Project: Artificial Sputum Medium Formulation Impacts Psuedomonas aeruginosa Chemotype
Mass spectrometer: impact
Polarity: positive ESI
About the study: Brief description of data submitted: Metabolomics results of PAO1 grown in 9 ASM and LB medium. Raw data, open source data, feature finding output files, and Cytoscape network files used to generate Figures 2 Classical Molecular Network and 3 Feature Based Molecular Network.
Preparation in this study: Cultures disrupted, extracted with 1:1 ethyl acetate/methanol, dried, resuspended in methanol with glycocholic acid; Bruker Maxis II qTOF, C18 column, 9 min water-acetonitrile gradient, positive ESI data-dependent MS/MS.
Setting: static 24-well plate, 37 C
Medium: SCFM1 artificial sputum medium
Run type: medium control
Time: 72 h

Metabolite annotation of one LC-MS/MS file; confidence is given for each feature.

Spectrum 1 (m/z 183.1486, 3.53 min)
> 50 %:
72.081 [C4H10N+]
10–50 %:
101.040, 102.997
≤ 10 %:
57.070 [C4H9+], 61.011, 81.070 [C6H9+], 91.056, 101.006, 101.949, 111.003, 115.056, 119.048, 143.003, 164.041
Result: Ion C10H19N2O+, likely [M+H]+ of C10H18N2O; structure open.

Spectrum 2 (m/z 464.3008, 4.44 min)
> 50 %:
335.238 [C24H31O+], 353.249 [C24H33O2+]
10–50 %:
158.082 [C7H12NO3+], 209.130, 227.144 [C16H19O+], 235.152 [C11H23O5+], 253.160 [C18H21O+], 267.174, 307.247 [C16H35O5+], 317.228 [C24H29+], 336.243, 354.253, 410.271, 428.279 [C26H38NO4+ (loss of 2 H2O)]
Result: Ion C26H42NO6+, likely [M+H]+ of C26H41NO6; structure open. Class: Steroids and steroid derivatives.
Structure candidates for C26H41NO6 [M+H]+, most likely first: 7-oxo-glycodeoxycholate, CC(CCC(=O)NCC(=O)O)C1CCC2C3C(=O)CC4CC(O)CCC4(C)C3CC(O)C12C: 0.49 | other: 0.51

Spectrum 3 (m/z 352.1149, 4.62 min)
> 50 %:
352.115 [precursor]
10–50 %:
334.105 [C18H17NNaO4+ (loss of H2O)], 350.100
≤ 10 %:
104.993, 284.095, 312.122, 313.130, 324.081 [C16H15NNaO5+ (loss of C2H4)], 335.109
Result: The ion is C18H19NNaO5+.

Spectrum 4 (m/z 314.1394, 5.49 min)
> 50 %:
268.097 [C16H14NO3+ (loss of C2H6O)]
10–50 %:
212.107 [C14H14NO+], 269.100
Result: Best structure, with high confidence: Coumarin 314, CCOC(=O)c1cc2cc3c4c(c2oc1=O)CCCN4CCC3 (C18H19NO4, [M+H]+). Class: Coumarins and derivatives.
Structure candidates for C18H19NO4 [M+H]+, most likely first: Coumarin 314, CCOC(=O)c1cc2cc3c4c(c2oc1=O)CCCN4CCC3: 0.92 | other: 0.08

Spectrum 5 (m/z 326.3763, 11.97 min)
> 50 %:
326.377 [precursor]
10–50 %:
186.221 [C12H28N+]
≤ 10 %:
58.064 [C3H8N+], 71.083, 85.098, 125.099, 157.081, 173.077, 175.083, 184.205 [C12H26N+], 187.222, 229.101, 243.158, 245.960
Result: The ion is C22H48N+.
